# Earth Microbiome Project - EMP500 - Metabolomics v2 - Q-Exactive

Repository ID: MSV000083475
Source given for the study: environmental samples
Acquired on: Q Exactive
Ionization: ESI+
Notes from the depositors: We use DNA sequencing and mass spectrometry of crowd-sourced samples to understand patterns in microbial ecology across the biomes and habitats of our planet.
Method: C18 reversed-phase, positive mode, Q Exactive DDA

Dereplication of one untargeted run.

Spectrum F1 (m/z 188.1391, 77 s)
128.1068/100.0 = C7H14NO+ (CH4N2O lost)
170.1286/94.0 = C8H16N3O+ (H2O lost)
188.1394/41.9 = C8H18N3O2+ (precursor)
60.0560/34.3
100.1118/23.6 = C6H14N+ (C2H4N2O2 lost)
72.0444/5.5 = C3H6NO+
142.1334/4.1 = C7H16N3+ (CH2O2 lost)
Annotation: Likely formula C8H17N3O2 ([M+H]+, ion C8H18N3O2+).
Possible structures for C8H17N3O2 [M+H]+ (probability): 2-(diaminomethylideneamino)heptanoic acid, CCCCCC(N=C(N)N)C(=O)O (19%); 5-(diaminomethylideneamino)-2-ethylpentanoic acid, CCC(CCCN=C(N)N)C(=O)O (3%); none of these (78%)

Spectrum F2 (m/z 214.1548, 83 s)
60.0560/100.0
214.1541/73.1 = C10H20N3O2+ (precursor)
172.1327/30.6 = C9H18NO2+ (CH2N2 lost)
154.1225/30.2 = C9H16NO+ (CH4N2O lost)
85.0509/28.1
196.1443/19.7 = C10H18N3O+ (H2O lost)
182.1285/14.7 = C9H16N3O+ (CH4O lost)
176.9380/12.1
130.1225/11.4 = C7H16NO+ (C3H4N2O lost)
84.9598/10.0
109.1009/9.9 = C8H13+
197.1402/8.0
155.1181/7.7 = C8H15N2O+ (C2H5NO lost)
95.0856/6.3 = C7H11+
126.1278/5.4 = C8H16N+ (C2H4N2O2 lost)
69.0702/5.3 = C5H9+
56.0500/5.1 = C3H6N+
Annotation: Ion formula C10H20N3O2+; adduct and structure open.

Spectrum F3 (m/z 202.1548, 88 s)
60.0561/100.0
202.1550/47.6 = C9H20N3O2+ (precursor)
184.1444/13.7 = C9H18N3O+ (H2O lost)
81.0701/9.6 = C6H9+
102.0914/9.1 = C5H12NO+
99.0803/6.0 = C6H11O+
166.1340/5.6 = C9H16N3+ (2 H2O lost)
170.1288/4.8 = C8H16N3O+ (CH4O lost)
62.0604/4.1
Annotation: Likely formula C9H19N3O2 ([M+H]+, ion C9H20N3O2+).

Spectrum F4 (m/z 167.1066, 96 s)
167.1064/100.0 = C10H15O2+ (precursor)
109.0648/84.4 = C7H9O+ (C3H6O lost)
107.0853/76.5 = C8H11+ (C2H4O2 lost)
149.0957/67.2 = C10H13O+ (H2O lost)
84.9600/48.3
125.0957/47.3 = C8H13O+ (C2H2O lost)
79.0544/37.1 = C6H7+ (C4H8O2 lost)
123.0438/36.8 = C7H7O2+ (C3H8 lost)
149.0233/34.4
81.0699/33.3 = C6H9+ (C4H6O2 lost)
121.1010/27.8 = C9H13+ (CH2O2 lost)
93.0698/24.7 = C7H9+ (C3H6O2 lost)
149.0593/24.6
131.0854/22.0 = C10H11+ (2 H2O lost)
159.0328/21.3
56.9651/17.8
152.0468/17.2
124.0519/15.6 = C7H8O2+•
Annotation: Ion formula C10H15O2+; adduct and structure open.

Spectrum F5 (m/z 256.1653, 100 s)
256.1653/100.0 = C12H22N3O3+ (precursor)
60.0560/20.9
112.0504/14.6 = C4H6N3O+
70.0290/5.4 = C3H4NO+
86.0965/5.4 = C5H12N+
196.1322/5.3 = C11H18NO2+ (CH4N2O lost)
156.0766/4.8 = C6H10N3O2+
238.1555/4.4 = C12H20N3O2+ (H2O lost)
154.1224/4.2 = C9H16NO+
97.0395/4.1 = C4H5N2O+
98.0602/3.9 = C5H8NO+
214.1436/3.6 = C11H20NO3+ (CH2N2 lost)
179.1065/3.6 = C11H15O2+ (CH7N3O lost)
178.1216/3.3 = C11H16NO+ (CH6N2O2 lost)
220.1451/3.1 = C12H18N3O+ (2 H2O lost)
111.0439/3.0 = C6H7O2+
86.0350/2.5
81.0700/2.4 = C6H9+
Annotation: Likely formula C12H21N3O3 ([M+H]+, ion C12H22N3O3+).

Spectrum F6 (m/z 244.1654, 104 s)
102.0913/100.0 = C5H12NO+
170.1177/29.5 = C9H16NO2+ (C2H6N2O lost)
212.1390/27.8 = C10H18N3O2+ (CH4O lost)
123.1165/26.2 = C9H15+
60.0560/25.4
103.0944/24.8
62.0605/17.7 = C2H8NO+
244.1653/13.8 = C11H22N3O3+ (precursor)
81.0698/11.7 = C6H9+
124.1199/9.8
184.1331/7.5 = C10H18NO2+ (CH4N2O lost)
84.0445/7.4 = C4H6NO+
226.1539/6.0 = C11H20N3O2+ (H2O lost)
135.0808/4.9 = C9H11O+
93.0701/4.6 = C7H9+
82.0733/4.2
Annotation: Tentative composition C11H22N3O3+.

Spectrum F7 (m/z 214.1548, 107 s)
60.0560/100.0
214.1547/41.4 = C10H20N3O2+ (precursor)
155.1067/24.6 = C9H15O2+ (CH5N3 lost)
176.9383/11.2
154.1222/9.6 = C9H16NO+ (CH4N2O lost)
84.9598/9.3
172.1327/8.5 = C9H18NO2+ (CH2N2 lost)
95.0856/7.8 = C7H11+
182.1287/7.7 = C9H16N3O+ (CH4O lost)
109.1011/7.3 = C8H13+
196.1446/6.6 = C10H18N3O+ (H2O lost)
137.0956/6.4 = C9H13O+ (CH7N3O lost)
74.0603/6.3 = C3H8NO+
97.0647/4.6 = C6H9O+
119.0849/4.3 = C9H11+ (CH9N3O2 lost)
Annotation: Ion formula C10H20N3O2+; adduct and structure open.

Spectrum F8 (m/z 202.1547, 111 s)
60.0560/100.0
62.0604/65.1 = C2H8NO+
81.0700/16.7 = C6H9+
123.1167/15.9
202.1547/12.8 = C9H20N3O2+ (precursor)
156.1382/11.4
102.0913/10.3 = C5H12NO+
57.0703/9.7 = C4H9+
99.0803/8.4 = C6H11O+
143.1066/7.2 = C8H15O2+ (CH5N3 lost)
Annotation: Ion formula C9H20N3O2+; adduct and structure open.

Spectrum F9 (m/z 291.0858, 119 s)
139.0388/100.0 = C7H7O3+
123.0439/51.2 = C7H7O2+
147.0440/22.5 = C9H7O2+
165.0543/16.9 = C9H9O3+
207.0655/8.4 = C11H11O4+ (C4H4O2 lost)
291.0859/6.4 = C15H15O6+ (precursor)
151.0387/6.0 = C8H7O3+
Annotation: C15H14O6, seen as [M+H]+. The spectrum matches epicatechin, Oc1cc(O)c2c(c1)OC(c1ccc(O)c(O)c1)C(O)C2 (MSI level 2). Ambiguous: 3`,4,4`,5,7-Pentahydroxyflavan (Oc1cc(O)c2c(c1)OC(c1ccc(O)c(O)c1)CC2O) fits too. Class: Phenylpropanoids and polyketides / Flavonoids.

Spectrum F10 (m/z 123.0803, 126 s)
123.0803/100.0 = C8H11O+ (precursor)
95.0854/46.3 = C7H11+ (CO lost)
95.0490/36.2 = C6H7O+ (C2H4 lost)
81.0700/29.3 = C6H9+ (C2H2O lost)
67.0545/25.9 = C5H7+ (C3H4O lost)
79.0544/17.3 = C6H7+ (C2H4O lost)
72.9373/15.8
90.9476/8.4
93.0699/7.4 = C7H9+ (CH2O lost)
105.0698/5.6 = C8H9+ (H2O lost)
55.0547/5.0 = C4H7+ (C4H4O lost)
113.9637/3.3
79.0179/3.1 = C5H3O+ (C3H8 lost)
81.0337/2.8 = C5H5O+ (C3H6 lost)
108.9581/2.5
53.0391/2.1 = C4H5+ (C4H6O lost)
56.9652/2.1
100.0241/2.1
Annotation: Ion formula C8H11O+; adduct and structure open.

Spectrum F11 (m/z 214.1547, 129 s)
60.0560/100.0
214.1550/23.2 = C10H20N3O2+ (precursor)
83.0856/11.3 = C6H11+
155.1065/10.5 = C9H15O2+ (CH5N3 lost)
111.0804/9.3 = C7H11O+
196.1446/5.9 = C10H18N3O+ (H2O lost)
168.0736/5.9
172.1333/5.4 = C9H18NO2+ (CH2N2 lost)
154.1228/4.5 = C9H16NO+ (CH4N2O lost)
109.1012/4.2 = C8H13+
Annotation: Ion formula C10H20N3O2+; adduct and structure open.

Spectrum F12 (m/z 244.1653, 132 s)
244.1655/100.0 = C11H22N3O3+ (precursor)
60.0560/89.9
112.0504/20.0 = C4H6N3O+
226.1551/19.9 = C11H20N3O2+ (H2O lost)
102.0912/11.6 = C5H12NO+
135.0805/10.0 = C9H11O+
208.1435/9.6 = C11H18N3O+ (2 H2O lost)
153.0911/6.4 = C9H13O2+ (C2H9N3O lost)
107.0853/5.9 = C8H11+
93.0699/5.3 = C7H9+
81.0701/4.9 = C6H9+
125.0960/3.9 = C8H13O+
126.0663/3.7 = C5H8N3O+
Annotation: Tentative composition C11H22N3O3+.

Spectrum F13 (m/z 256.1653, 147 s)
256.1642/100.0 = C12H22N3O3+ (precursor)
60.0560/44.6
238.1544/34.8 = C12H20N3O2+ (H2O lost)
154.1227/12.2 = C9H16NO+
196.1329/10.3 = C11H18NO2+ (CH4N2O lost)
172.1319/9.4
112.0611/9.3
85.0504/7.8
110.0707/5.7 = C5H8N3+
98.0344/5.6 = C3H4N3O+
210.1594/5.1 = C11H20N3O+ (CH2O2 lost)
86.0347/5.0
112.0501/5.0 = C4H6N3O+
179.1049/4.8 = C9H13N3O+•
96.0552/4.4 = C4H6N3+
233.0383/4.0
152.0812/3.6 = C7H10N3O+
100.0502/3.5 = C3H6N3O+
Annotation: Likely formula C12H21N3O3 ([M+H]+, ion C12H22N3O3+).

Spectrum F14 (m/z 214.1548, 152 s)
172.1330/100.0 = C9H18NO2+ (CH2N2 lost)
154.1225/84.0 = C9H16NO+ (CH4N2O lost)
214.1550/61.3 = C10H20N3O2+ (precursor)
60.0560/22.4
84.0444/9.2 = C4H6NO+
84.0557/5.6 = C3H6N3+
95.0854/4.4 = C7H11+
196.1155/4.1
Annotation: Ion formula C10H20N3O2+; adduct and structure open.

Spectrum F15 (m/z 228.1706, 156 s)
228.1696/100.0 = C11H22N3O2+ (precursor)
60.0560/34.9
196.1444/13.3 = C10H18N3O+ (CH4O lost)
210.1598/7.9 = C11H20N3O+ (H2O lost)
186.1488/7.7 = C10H20NO2+ (CH2N2 lost)
85.0509/6.6
154.1226/5.6 = C9H16NO+ (C2H6N2O lost)
128.0924/4.7
69.0338/4.3 = C4H5O+
168.1381/4.3 = C10H18NO+ (CH4N2O lost)
128.1062/3.3 = C7H14NO+
83.0853/3.2 = C6H11+
96.0552/3.1 = C4H6N3+
140.1427/2.9 = C9H18N+ (C2H4N2O2 lost)
192.1483/2.8
178.1327/2.7
151.1115/2.5 = C10H15O+ (CH7N3O lost)
111.0801/2.4 = C7H11O+
Annotation: Likely formula C11H21N3O2 ([M+H]+, ion C11H22N3O2+).

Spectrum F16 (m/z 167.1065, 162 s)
107.0854/100.0 = C8H11+ (C2H4O2 lost)
149.0960/97.9 = C10H13O+ (H2O lost)
167.1065/70.2 = C10H15O2+ (precursor)
109.0647/30.2 = C7H9O+ (C3H6O lost)
121.1010/26.1 = C9H13+ (CH2O2 lost)
81.0700/13.5 = C6H9+ (C4H6O2 lost)
93.0698/13.4 = C7H9+ (C3H6O2 lost)
79.0543/8.8 = C6H7+ (C4H8O2 lost)
127.0752/6.6 = C7H11O2+ (C3H4 lost)
105.0698/6.4 = C8H9+ (C2H6O2 lost)
131.0854/6.0 = C10H11+ (2 H2O lost)
97.0647/4.9 = C6H9O+ (C4H6O lost)
71.0494/4.6 = C4H7O+ (C6H8O lost)
Annotation: Ion formula C10H15O2+; adduct and structure open.

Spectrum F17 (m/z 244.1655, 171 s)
60.0560/100.0
185.1170/75.5 = C10H17O3+ (CH5N3 lost)
212.1391/52.0 = C10H18N3O2+ (CH4O lost)
244.1654/30.0 = C11H22N3O3+ (precursor)
166.1337/10.8 = C9H16N3+ (C2H6O3 lost)
184.1446/8.4 = C9H18N3O+ (C2H4O2 lost)
86.0713/8.3 = C3H8N3+
115.0389/7.6 = C5H7O3+
107.0854/6.0 = C8H11+
99.0439/5.3 = C5H7O2+
116.0453/4.5 = C3H6N3O2+
125.0960/4.1 = C8H13O+
111.0440/4.1 = C6H7O2+
170.1174/4.1 = C9H16NO2+ (C2H6N2O lost)
Annotation: Likely formula C11H21N3O3 ([M+H]+, ion C11H22N3O3+).

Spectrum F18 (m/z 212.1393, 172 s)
212.1392/100.0 = C10H18N3O2+ (precursor)
166.1337/62.0 = C9H16N3+ (CH2O2 lost)
170.1174/23.3 = C9H16NO2+ (CH2N2 lost)
98.0348/11.4 = C3H4N3O+
60.0561/8.3
86.0715/6.0 = C3H8N3+
152.1064/5.7 = C9H14NO+ (CH4N2O lost)
124.1123/5.6 = C8H14N+ (C2H4N2O2 lost)
194.1268/5.5
96.0558/4.1 = C4H6N3+
99.0804/4.0 = C6H11O+
125.0598/4.0 = C7H9O2+ (C3H9N3 lost)
126.0627/3.5
95.0854/3.0 = C7H11+
69.0450/3.0 = C3H5N2+
Annotation: Ion formula C10H18N3O2+; adduct and structure open. Likely class: Carboxylic acids and derivatives.

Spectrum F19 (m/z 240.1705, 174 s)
240.1704/100.0 = C12H22N3O2+ (precursor)
60.0560/13.4
222.1602/10.0 = C12H20N3O+ (H2O lost)
100.0503/5.3 = C3H6N3O+
98.0349/3.1 = C3H4N3O+
198.1494/3.0 = C11H20NO2+ (CH2N2 lost)
181.1215/2.4 = C11H17O2+ (CH5N3 lost)
222.1255/2.3
93.0697/1.9 = C7H9+
135.1166/1.8 = C10H15+
163.1114/1.8 = C11H15O+ (CH7N3O lost)
180.1129/1.7 = C9H14N3O+ (C3H8O lost)
180.1378/1.6 = C11H18NO+ (CH4N2O lost)
152.1434/1.3 = C10H18N+ (C2H4N2O2 lost)
81.0701/1.3 = C6H9+
84.0555/1.1 = C3H6N3+
138.1270/1.1 = C9H16N+
154.0938/1.1
Annotation: Likely formula C12H21N3O2 ([M+H]+, ion C12H22N3O2+).
Possible structures for C12H21N3O2 [M+H]+ (probability): CC(C)C=CCCC(C(=O)O)C1CN=C(N)N1 (20%); none of these (80%)

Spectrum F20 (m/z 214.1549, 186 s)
214.1548/100.0 = C10H20N3O2+ (precursor)
60.0560/33.6
172.1331/28.1 = C9H18NO2+ (CH2N2 lost)
154.1225/23.2 = C9H16NO+ (CH4N2O lost)
126.1276/12.8 = C8H16N+ (C2H4N2O2 lost)
109.1012/11.8 = C8H13+
196.1444/10.1 = C10H18N3O+ (H2O lost)
100.0504/8.7 = C3H6N3O+
95.0854/8.7 = C7H11+
67.0545/7.9 = C5H7+
96.0556/6.6 = C4H6N3+
84.0559/6.4 = C3H6N3+
155.1068/3.9 = C9H15O2+ (CH5N3 lost)
154.1587/3.9
197.1287/3.8 = C10H17N2O2+ (NH3 lost)
69.0702/3.7 = C5H9+
168.1493/3.4 = C9H18N3+ (CH2O2 lost)
81.0699/3.3 = C6H9+
Annotation: Likely formula C10H19N3O2 ([M+H]+, ion C10H20N3O2+).
